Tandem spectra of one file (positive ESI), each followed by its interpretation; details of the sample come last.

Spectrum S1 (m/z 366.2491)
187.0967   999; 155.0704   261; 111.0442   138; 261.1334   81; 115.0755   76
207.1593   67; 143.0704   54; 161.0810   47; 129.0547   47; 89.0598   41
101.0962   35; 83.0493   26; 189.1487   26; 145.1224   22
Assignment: C17H36NO7+; most likely C17H32O7 as [M+NH4]+. No structure assigned. (p = 0.99). Observed at 555 s.
Structure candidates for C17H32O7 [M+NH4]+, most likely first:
- CCCCOCCOCCOCCOC(=O)CCCCC(=O)OC (in silico) 0.15
- none of these 0.85
Peak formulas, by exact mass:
- 89.0598 C4H9O2+
- 111.0442 C6H7O2+
- 115.0755 C6H11O2+
- 129.0547 C6H9O3+
- 143.0704 C7H11O3+
- 155.0704 C8H11O3+
- 161.0810 C7H13O4+
- 187.0967 C9H15O4+
- 207.1593 C10H23O4+

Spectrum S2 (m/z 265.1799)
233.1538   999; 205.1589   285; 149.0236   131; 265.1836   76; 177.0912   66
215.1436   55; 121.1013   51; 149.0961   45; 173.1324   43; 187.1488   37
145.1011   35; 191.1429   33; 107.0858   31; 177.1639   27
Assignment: C16H25O3+; most likely C16H24O3 as [M+H]+. No structure assigned. (p = 0.84). Observed at 612 s.
Peak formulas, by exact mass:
- 121.1013 C9H13+
- 149.0961 C10H13O+
- 173.1324 C13H17+ (loss of C3H8O3)
- 177.0912 C11H13O2+ (loss of C5H12O)
- 205.1589 C14H21O+ (loss of C2H4O2)
- 215.1436 C15H19O+ (loss of CH6O2)
- 233.1538 C15H21O2+ (loss of CH4O)

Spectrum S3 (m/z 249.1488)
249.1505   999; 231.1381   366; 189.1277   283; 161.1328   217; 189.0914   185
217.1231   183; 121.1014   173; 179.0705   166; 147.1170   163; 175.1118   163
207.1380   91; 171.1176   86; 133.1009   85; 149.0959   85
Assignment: Unassigned. Observed at 583 s.

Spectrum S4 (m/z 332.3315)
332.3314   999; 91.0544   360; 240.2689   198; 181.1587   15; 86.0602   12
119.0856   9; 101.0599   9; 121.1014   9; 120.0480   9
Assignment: Benzyl-dimethyl-tetradecylammonium, CCCCCCCCCCCCCC[N+](C)(C)Cc1ccccc1 or a close isomer (C23H42N, [M]+). (p = 0.94). Observed at 627 s.
Structure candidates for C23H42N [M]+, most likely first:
- Benzyl-dimethyl-tetradecylammonium, CCCCCCCCCCCCCC[N+](C)(C)Cc1ccccc1 0.94
- none of these 0.06
Peak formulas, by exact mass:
- 91.0544 C7H7+
- 240.2689 C16H34N+ (loss of C7H8)
- 332.3314 precursor

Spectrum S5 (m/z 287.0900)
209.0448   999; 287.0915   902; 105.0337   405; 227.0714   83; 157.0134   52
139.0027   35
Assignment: Unassigned. Observed at 582 s.

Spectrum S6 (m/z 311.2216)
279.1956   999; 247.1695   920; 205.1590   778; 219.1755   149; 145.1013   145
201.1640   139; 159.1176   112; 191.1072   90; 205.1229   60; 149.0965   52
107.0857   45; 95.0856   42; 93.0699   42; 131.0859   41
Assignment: C18H31O4+; most likely C18H30O4 as [M+H]+. No structure assigned. (p = 0.98). Observed at 611 s.
Peak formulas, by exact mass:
- 93.0699 C7H9+
- 95.0856 C7H11+
- 107.0857 C8H11+
- 131.0859 C10H11+
- 145.1013 C11H13+
- 149.0965 C10H13O+
- 159.1176 C12H15+
- 201.1640 C15H21+
- 205.1590 C14H21O+
- 219.1755 C15H23O+ (loss of C3H8O3)
- 247.1695 C16H23O2+ (loss of C2H8O2)
- 279.1956 C17H27O3+ (loss of CH4O)

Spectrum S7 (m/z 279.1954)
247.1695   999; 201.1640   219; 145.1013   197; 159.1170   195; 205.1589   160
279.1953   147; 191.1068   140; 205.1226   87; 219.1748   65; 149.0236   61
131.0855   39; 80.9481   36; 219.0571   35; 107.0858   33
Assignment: Ion formula C17H27O3+; adduct and structure open. (p = 1.00). Observed at 551 s.
Peak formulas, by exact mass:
- 145.1013 C11H13+
- 159.1170 C12H15+
- 191.1068 C12H15O2+ (loss of C5H12O)
- 201.1640 C15H21+ (loss of C2H6O3)
- 205.1226 C13H17O2+ (loss of C4H10O)
- 205.1589 C14H21O+ (loss of C3H6O2)
- 219.1748 C15H23O+ (loss of C2H4O2)
- 247.1695 C16H23O2+ (loss of CH4O)
- 279.1953 precursor

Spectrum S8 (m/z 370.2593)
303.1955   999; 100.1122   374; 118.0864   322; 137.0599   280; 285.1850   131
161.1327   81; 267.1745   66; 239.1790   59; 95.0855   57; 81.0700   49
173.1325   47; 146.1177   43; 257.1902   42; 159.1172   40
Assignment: Ion formula C20H36NO5+; adduct and structure open. (p = 0.97). Observed at 615 s.
Peak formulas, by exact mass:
- 81.0700 C6H9+
- 95.0855 C7H11+
- 137.0599 C8H9O2+
- 159.1172 C12H15+
- 161.1327 C12H17+
- 173.1325 C13H17+
- 239.1790 C18H23+
- 257.1902 C18H25O+
- 267.1745 C19H23O+
- 285.1850 C19H25O2+ (loss of CH11NO3)
- 303.1955 C19H27O3+ (loss of CH9NO2)

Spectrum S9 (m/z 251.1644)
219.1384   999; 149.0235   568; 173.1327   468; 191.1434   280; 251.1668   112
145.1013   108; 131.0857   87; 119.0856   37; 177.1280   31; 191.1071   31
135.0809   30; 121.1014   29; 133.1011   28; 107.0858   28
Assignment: C15H23O3+; most likely C15H22O3 as [M+H]+. No structure assigned. (p = 0.92). Observed at 575 s.
Structure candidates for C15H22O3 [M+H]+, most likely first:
- C=C1C2CCC(C)(C)C1CCC(=O)C2C(=O)OC 0.06
- 3-(2-adamantyl)-2-(methoxymethyl)prop-2-enoic acid, COCC(=CC1C2CC3CC(C2)CC1C3)C(=O)O 0.04
- none of these 0.90
Peak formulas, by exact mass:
- 131.0857 C10H11+
- 145.1013 C11H13+
- 173.1327 C13H17+ (loss of C2H6O3)
- 191.1434 C13H19O+ (loss of C2H4O2)
- 219.1384 C14H19O2+ (loss of CH4O)
- 251.1668 precursor

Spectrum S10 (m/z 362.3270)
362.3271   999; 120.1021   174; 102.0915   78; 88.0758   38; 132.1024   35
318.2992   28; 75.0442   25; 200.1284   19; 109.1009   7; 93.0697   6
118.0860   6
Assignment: Ion formula C20H44NO4+; adduct and structure open. Class: Organonitrogen compounds. (p = 1.00). Observed at 589 s.
Peak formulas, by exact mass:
- 75.0442 C3H7O2+
- 88.0758 C4H10NO+
- 102.0915 C5H12NO+
- 120.1021 C5H14NO2+
- 132.1024 C6H14NO2+
- 362.3271 precursor

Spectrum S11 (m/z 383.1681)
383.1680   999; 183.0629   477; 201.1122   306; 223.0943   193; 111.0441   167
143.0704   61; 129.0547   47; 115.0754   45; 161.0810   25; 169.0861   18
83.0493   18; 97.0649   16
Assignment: C17H28NaO8+; most likely C17H28O8 as [M+Na]+. No structure assigned. (p = 0.99). Observed at 549 s.
Peak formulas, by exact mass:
- 111.0441 C6H7O2+
- 115.0754 C6H11O2+
- 129.0547 C6H9O3+
- 143.0704 C7H11O3+
- 161.0810 C7H13O4+
- 183.0629 C7H12NaO4+
- 201.1122 C10H17O4+
- 223.0943 C10H16NaO4+
- 383.1680 precursor

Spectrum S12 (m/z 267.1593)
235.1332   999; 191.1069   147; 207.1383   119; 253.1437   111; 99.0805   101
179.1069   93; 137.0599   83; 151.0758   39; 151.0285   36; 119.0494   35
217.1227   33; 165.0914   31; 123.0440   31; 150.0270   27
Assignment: C15H23O4+; most likely C15H22O4 as [M+H]+. No structure assigned. (p = 0.95). Observed at 597 s.
Peak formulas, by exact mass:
- 99.0805 C6H11O+
- 137.0599 C8H9O2+
- 179.1069 C11H15O2+ (loss of C4H8O2)
- 191.1069 C12H15O2+ (loss of C3H8O2)
- 207.1383 C13H19O2+ (loss of C2H4O2)
- 235.1332 C14H19O3+ (loss of CH4O)
- 253.1437 C14H21O4+ (loss of CH2)

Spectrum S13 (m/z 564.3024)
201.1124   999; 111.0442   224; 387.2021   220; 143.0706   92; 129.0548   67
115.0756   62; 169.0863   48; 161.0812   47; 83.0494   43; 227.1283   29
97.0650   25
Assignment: Ion formula C26H46NO12+; adduct and structure open. (p = 0.99). Observed at 601 s.
Peak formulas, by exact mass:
- 83.0494 C5H7O+
- 111.0442 C6H7O2+
- 115.0756 C6H11O2+
- 129.0548 C6H9O3+
- 143.0706 C7H11O3+
- 161.0812 C7H13O4+
- 169.0863 C9H13O3+
- 201.1124 C10H17O4+
- 387.2021 C19H31O8+

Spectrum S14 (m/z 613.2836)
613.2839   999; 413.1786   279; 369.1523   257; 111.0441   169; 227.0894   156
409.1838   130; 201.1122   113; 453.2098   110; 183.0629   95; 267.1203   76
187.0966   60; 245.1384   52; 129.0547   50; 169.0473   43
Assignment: C28H46NaO13+; most likely C28H46O13 as [M+Na]+. No structure assigned. (p = 0.96). Observed at 578 s.
Peak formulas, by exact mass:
- 111.0441 C6H7O2+
- 129.0547 C6H9O3+
- 169.0473 C6H10NaO4+
- 183.0629 C7H12NaO4+
- 187.0966 C9H15O4+
- 201.1122 C10H17O4+
- 227.0894 C9H16NaO5+
- 245.1384 C12H21O5+
- 267.1203 C12H20NaO5+
- 369.1523 C16H26NaO8+
- 409.1838 C19H30NaO8+
- 413.1786 C18H30NaO9+
- 453.2098 C21H34NaO9+
- 613.2839 precursor

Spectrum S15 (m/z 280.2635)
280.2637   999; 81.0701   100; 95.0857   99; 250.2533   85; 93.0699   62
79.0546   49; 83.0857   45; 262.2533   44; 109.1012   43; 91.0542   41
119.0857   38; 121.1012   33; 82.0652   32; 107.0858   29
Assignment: Ion formula C18H34NO+; adduct and structure open. (p = 0.98). Observed at 579 s.
Peak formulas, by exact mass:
- 79.0546 C6H7+
- 81.0701 C6H9+
- 82.0652 C5H8N+
- 83.0857 C6H11+
- 91.0542 C7H7+
- 93.0699 C7H9+
- 95.0857 C7H11+
- 107.0858 C8H11+
- 109.1012 C8H13+
- 119.0857 C9H11+
- 121.1012 C9H13+
- 250.2533 C17H32N+ (loss of CH2O)
- 262.2533 C18H32N+ (loss of H2O)
- 280.2637 precursor

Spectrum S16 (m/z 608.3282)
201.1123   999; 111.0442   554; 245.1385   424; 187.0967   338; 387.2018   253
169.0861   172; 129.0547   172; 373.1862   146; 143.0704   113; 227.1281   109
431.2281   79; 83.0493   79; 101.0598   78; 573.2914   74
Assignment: C28H50NO13+; most likely C28H46O13 as [M+NH4]+. No structure assigned. (p = 0.99). Observed at 578 s.
Peak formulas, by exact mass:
- 83.0493 C5H7O+
- 101.0598 C5H9O2+
- 111.0442 C6H7O2+
- 129.0547 C6H9O3+
- 143.0704 C7H11O3+
- 169.0861 C9H13O3+
- 187.0967 C9H15O4+
- 201.1123 C10H17O4+
- 227.1281 C12H19O4+
- 245.1385 C12H21O5+
- 373.1862 C18H29O8+
- 387.2018 C19H31O8+
- 431.2281 C21H35O9+
- 573.2914 C28H45O12+ (loss of H2O + NH3)

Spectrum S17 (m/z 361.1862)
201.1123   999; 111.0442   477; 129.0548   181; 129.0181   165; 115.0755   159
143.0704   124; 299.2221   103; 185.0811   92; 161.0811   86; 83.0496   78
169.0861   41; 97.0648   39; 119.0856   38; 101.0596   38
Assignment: C17H29O8+; most likely C17H28O8 as [M+H]+. No structure assigned. (p = 0.91). Observed at 553 s.
Peak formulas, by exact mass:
- 83.0496 C5H7O+
- 111.0442 C6H7O2+
- 115.0755 C6H11O2+
- 129.0181 C5H5O4+
- 129.0548 C6H9O3+
- 143.0704 C7H11O3+
- 161.0811 C7H13O4+
- 169.0861 C9H13O3+
- 185.0811 C9H13O4+
- 201.1123 C10H17O4+

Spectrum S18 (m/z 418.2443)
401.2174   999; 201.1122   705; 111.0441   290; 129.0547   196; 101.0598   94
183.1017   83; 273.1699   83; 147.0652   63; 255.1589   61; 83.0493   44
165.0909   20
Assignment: Ion formula C20H36NO8+; adduct and structure open. Class: Carboxylic acids and derivatives. (p = 1.00). Observed at 584 s.
Peak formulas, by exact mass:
- 83.0493 C5H7O+
- 101.0598 C5H9O2+
- 111.0441 C6H7O2+
- 129.0547 C6H9O3+
- 147.0652 C6H11O4+
- 183.1017 C10H15O3+
- 201.1122 C10H17O4+
- 255.1589 C14H23O4+
- 273.1699 C14H25O5+
- 401.2174 C20H33O8+ (loss of NH3)

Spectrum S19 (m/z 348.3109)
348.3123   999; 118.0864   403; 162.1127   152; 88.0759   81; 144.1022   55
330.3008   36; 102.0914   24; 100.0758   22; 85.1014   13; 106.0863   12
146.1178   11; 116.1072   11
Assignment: C19H42NO4+; most likely C19H41NO4 as [M+H]+. No structure assigned. (p = 0.99). Observed at 565 s.
Structure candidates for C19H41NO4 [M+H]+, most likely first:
- 1-[bis(2-hydroxyethyl)amino]-3-dodecoxypropan-2-ol, CCCCCCCCCCCCOCC(O)CN(CCO)CCO 0.47
- none of these 0.53
Peak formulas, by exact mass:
- 88.0759 C4H10NO+
- 100.0758 C5H10NO+
- 102.0914 C5H12NO+
- 118.0864 C5H12NO2+
- 144.1022 C7H14NO2+
- 162.1127 C7H16NO3+
- 330.3008 C19H40NO3+ (loss of H2O)
- 348.3123 precursor

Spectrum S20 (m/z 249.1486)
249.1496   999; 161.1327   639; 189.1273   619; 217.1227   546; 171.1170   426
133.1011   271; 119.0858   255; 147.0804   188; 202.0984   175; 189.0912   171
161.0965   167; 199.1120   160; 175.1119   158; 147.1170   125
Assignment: Ion formula C15H21O3+; adduct and structure open. (p = 1.00). Observed at 569 s.
Peak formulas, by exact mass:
- 119.0858 C9H11+
- 133.1011 C10H13+
- 147.0804 C10H11O+
- 147.1170 C11H15+
- 161.0965 C11H13O+ (loss of C4H8O2)
- 161.1327 C12H17+ (loss of C3H4O3)
- 171.1170 C13H15+ (loss of C2H6O3)
- 175.1119 C12H15O+ (loss of C3H6O2)
- 189.0912 C12H13O2+ (loss of C3H8O)
- 189.1273 C13H17O+ (loss of C2H4O2)
- 199.1120 C14H15O+ (loss of CH6O2)
- 202.0984 C13H14O2+•
- 217.1227 C14H17O2+ (loss of CH4O)
- 249.1496 precursor

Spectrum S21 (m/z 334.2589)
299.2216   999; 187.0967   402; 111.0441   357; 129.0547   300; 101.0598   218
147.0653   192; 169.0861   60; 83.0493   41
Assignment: Ion formula C17H36NO5+; adduct and structure open. (p = 0.98). Observed at 617 s.
Peak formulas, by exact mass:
- 83.0493 C5H7O+
- 101.0598 C5H9O2+
- 111.0441 C6H7O2+
- 129.0547 C6H9O3+
- 147.0653 C6H11O4+
- 169.0861 C9H13O3+
- 299.2216 C17H31O4+ (loss of H2O + NH3)

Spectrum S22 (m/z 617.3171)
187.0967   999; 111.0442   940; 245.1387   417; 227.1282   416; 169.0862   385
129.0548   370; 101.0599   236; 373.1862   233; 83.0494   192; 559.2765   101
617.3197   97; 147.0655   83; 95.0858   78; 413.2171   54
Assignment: Ion formula C30H49O13+; adduct and structure open. (p = 0.97). Observed at 544 s.
Peak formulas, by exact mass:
- 83.0494 C5H7O+
- 95.0858 C7H11+
- 101.0599 C5H9O2+
- 111.0442 C6H7O2+
- 129.0548 C6H9O3+
- 147.0655 C6H11O4+
- 169.0862 C9H13O3+
- 187.0967 C9H15O4+
- 227.1282 C12H19O4+
- 245.1387 C12H21O5+
- 373.1862 C18H29O8+
- 413.2171 C21H33O8+
- 559.2765 C27H43O12+ (loss of C3H6O)
- 617.3197 precursor

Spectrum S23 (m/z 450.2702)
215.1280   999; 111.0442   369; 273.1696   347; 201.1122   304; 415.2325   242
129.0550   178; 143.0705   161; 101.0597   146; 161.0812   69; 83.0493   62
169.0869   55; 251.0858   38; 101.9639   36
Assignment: C21H40NO9+; most likely C21H36O9 as [M+NH4]+. No structure assigned. (p = 0.99). Observed at 552 s.
Peak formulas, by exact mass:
- 83.0493 C5H7O+
- 101.0597 C5H9O2+
- 111.0442 C6H7O2+
- 129.0550 C6H9O3+
- 143.0705 C7H11O3+
- 161.0812 C7H13O4+
- 169.0869 C9H13O3+
- 201.1122 C10H17O4+
- 215.1280 C11H19O4+
- 273.1696 C14H25O5+
- 415.2325 C21H35O8+ (loss of H2O + NH3)

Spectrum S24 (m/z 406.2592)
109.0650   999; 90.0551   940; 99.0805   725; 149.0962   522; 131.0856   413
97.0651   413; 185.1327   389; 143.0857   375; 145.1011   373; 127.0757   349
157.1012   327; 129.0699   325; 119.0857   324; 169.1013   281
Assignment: Ion formula C23H36NO5+; adduct and structure open. (p = 1.00). Observed at 554 s.
Peak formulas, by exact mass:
- 90.0551 C3H8NO2+
- 97.0651 C6H9O+
- 99.0805 C6H11O+
- 109.0650 C7H9O+
- 119.0857 C9H11+
- 127.0757 C7H11O2+
- 129.0699 C10H9+
- 131.0856 C10H11+
- 143.0857 C11H11+
- 145.1011 C11H13+
- 149.0962 C10H13O+
- 157.1012 C12H13+
- 169.1013 C13H13+
- 185.1327 C14H17+

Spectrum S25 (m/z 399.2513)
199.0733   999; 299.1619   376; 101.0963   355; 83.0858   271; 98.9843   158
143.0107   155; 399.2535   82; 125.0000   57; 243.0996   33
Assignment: Neutral formula C18H39O7P ([M+H]+); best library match Tri(butoxyethyl)phosphate, SMILES CCCCOCCOP(=O)(OCCOCCCC)OCCOCCCC. Observed at 626 s.
Peak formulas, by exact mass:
- 83.0858 C6H11+
- 98.9843 H4O4P+
- 101.0963 C6H13O+
- 125.0000 C2H6O4P+
- 143.0107 C2H8O5P+
- 199.0733 C6H16O5P+
- 243.0996 C8H20O6P+
- 299.1619 C12H28O6P+
- 399.2535 precursor

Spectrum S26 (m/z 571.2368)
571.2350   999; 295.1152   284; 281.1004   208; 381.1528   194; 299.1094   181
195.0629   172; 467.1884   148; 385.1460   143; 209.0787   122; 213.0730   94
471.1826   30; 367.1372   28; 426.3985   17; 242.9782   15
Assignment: C25H40NaO13+; most likely C25H40O13 as [M+Na]+. No structure assigned. (p = 0.99). Observed at 558 s.
Structure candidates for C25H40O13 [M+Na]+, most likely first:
- COC(=O)CC(C)OC(=O)CC(C)OC(=O)CC(C)OC(=O)CC(C)OC(=O)CC(C)OC(=O)CC(C)O (in silico) 0.18
- CCC(O)C(=O)OC(CC)C(=O)OC(CC)C(=O)OC(CC)C(=O)OC(CC)C(=O)OC(CC)C(=O)OC 0.04
- none of these 0.78
Peak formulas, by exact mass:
- 195.0629 C8H12NaO4+
- 209.0787 C9H14NaO4+
- 213.0730 C8H14NaO5+
- 281.1004 C12H18NaO6+
- 295.1152 C13H20NaO6+
- 299.1094 C12H20NaO7+
- 367.1372 C16H24NaO8+
- 381.1528 C17H26NaO8+
- 385.1460 C16H26NaO9+
- 467.1884 C21H32NaO10+
- 471.1826 C20H32NaO11+
- 571.2350 precursor

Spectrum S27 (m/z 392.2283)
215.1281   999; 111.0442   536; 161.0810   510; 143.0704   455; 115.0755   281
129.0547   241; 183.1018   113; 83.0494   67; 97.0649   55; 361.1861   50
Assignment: C18H34NO8+; most likely C18H30O8 as [M+NH4]+. No structure assigned. (p = 1.00). Observed at 567 s.
Structure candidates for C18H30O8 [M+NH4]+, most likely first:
- COC(=O)CCCCC(=O)OCCCCOC(=O)CCCCC(=O)OC 0.27
- none of these 0.73
Peak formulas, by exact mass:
- 83.0494 C5H7O+
- 97.0649 C6H9O+
- 111.0442 C6H7O2+
- 115.0755 C6H11O2+
- 129.0547 C6H9O3+
- 143.0704 C7H11O3+
- 161.0810 C7H13O4+
- 183.1018 C10H15O3+
- 215.1281 C11H19O4+
- 361.1861 C17H29O8+ (loss of CH5N)

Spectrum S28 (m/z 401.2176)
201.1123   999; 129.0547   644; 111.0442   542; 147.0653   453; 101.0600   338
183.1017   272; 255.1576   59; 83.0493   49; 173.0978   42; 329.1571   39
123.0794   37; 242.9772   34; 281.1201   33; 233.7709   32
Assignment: Ion formula C20H33O8+; adduct and structure open. (p = 1.00). Observed at 572 s.
Peak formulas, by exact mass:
- 83.0493 C5H7O+
- 101.0600 C5H9O2+
- 111.0442 C6H7O2+
- 129.0547 C6H9O3+
- 147.0653 C6H11O4+
- 183.1017 C10H15O3+
- 201.1123 C10H17O4+

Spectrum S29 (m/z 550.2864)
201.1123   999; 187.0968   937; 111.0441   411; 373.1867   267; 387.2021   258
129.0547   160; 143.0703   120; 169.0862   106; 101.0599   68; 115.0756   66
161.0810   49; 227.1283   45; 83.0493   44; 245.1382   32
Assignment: C25H44NO12+; most likely C25H40O12 as [M+NH4]+. No structure assigned. (p = 0.99). Observed at 563 s.
Peak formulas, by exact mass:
- 83.0493 C5H7O+
- 101.0599 C5H9O2+
- 111.0441 C6H7O2+
- 115.0756 C6H11O2+
- 129.0547 C6H9O3+
- 143.0703 C7H11O3+
- 161.0810 C7H13O4+
- 169.0862 C9H13O3+
- 187.0968 C9H15O4+
- 201.1123 C10H17O4+
- 227.1283 C12H19O4+
- 373.1867 C18H29O8+
- 387.2021 C19H31O8+

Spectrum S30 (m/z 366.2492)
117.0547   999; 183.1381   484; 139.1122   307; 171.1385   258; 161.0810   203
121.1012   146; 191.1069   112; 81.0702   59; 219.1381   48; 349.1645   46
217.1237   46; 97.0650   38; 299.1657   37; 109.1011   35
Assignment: C17H36NO7+; most likely C17H32O7 as [M+NH4]+. No structure assigned. (p = 0.95). Observed at 586 s.
Peak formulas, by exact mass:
- 81.0702 C6H9+
- 117.0547 C5H9O3+
- 121.1012 C9H13+
- 139.1122 C9H15O+
- 161.0810 C7H13O4+
- 171.1385 C10H19O2+
- 183.1381 C11H19O2+
- 191.1069 C12H15O2+
- 219.1381 C14H19O2+

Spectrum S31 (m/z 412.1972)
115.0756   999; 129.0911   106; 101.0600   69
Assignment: Best ion formula, uncertain: C20H30NO8+. (p = 0.52). Observed at 586 s.
Peak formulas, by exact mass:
- 101.0600 C5H9O2+
- 115.0756 C6H11O2+
- 129.0911 C7H13O2+

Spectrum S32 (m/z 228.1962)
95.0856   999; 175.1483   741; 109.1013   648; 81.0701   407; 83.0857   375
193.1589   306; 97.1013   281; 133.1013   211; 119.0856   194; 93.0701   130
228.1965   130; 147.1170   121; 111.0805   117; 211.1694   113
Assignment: Ion formula C13H26NO2+; adduct and structure open. Class: Fatty Acyls. (p = 1.00). Observed at 561 s.
Peak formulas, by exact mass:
- 81.0701 C6H9+
- 83.0857 C6H11+
- 93.0701 C7H9+
- 95.0856 C7H11+
- 97.1013 C7H13+
- 109.1013 C8H13+
- 111.0805 C7H11O+
- 119.0856 C9H11+
- 133.1013 C10H13+ (loss of C3H13NO2)
- 147.1170 C11H15+ (loss of C2H11NO2)
- 175.1483 C13H19+ (loss of 2 H2O + NH3)
- 193.1589 C13H21O+ (loss of H2O + NH3)
- 211.1694 C13H23O2+ (loss of NH3)
- 228.1965 precursor

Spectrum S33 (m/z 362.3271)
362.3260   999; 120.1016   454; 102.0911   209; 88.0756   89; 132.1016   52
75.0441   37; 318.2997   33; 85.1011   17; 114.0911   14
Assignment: Ion formula C20H44NO4+; adduct and structure open. Class: Organonitrogen compounds. (p = 1.00). Observed at 564 s.
Peak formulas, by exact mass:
- 75.0441 C3H7O2+
- 88.0756 C4H10NO+
- 102.0911 C5H12NO+
- 120.1016 C5H14NO2+
- 132.1016 C6H14NO2+
- 318.2997 C18H40NO3+ (loss of C2H4O)
- 362.3260 precursor

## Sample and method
Source given for the study: environmental samples
MS platform: Q Exactive
Setting: coral reef, Moorea
Material: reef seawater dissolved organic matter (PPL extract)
Extract: solid-phase extraction (PPL)
Dataset: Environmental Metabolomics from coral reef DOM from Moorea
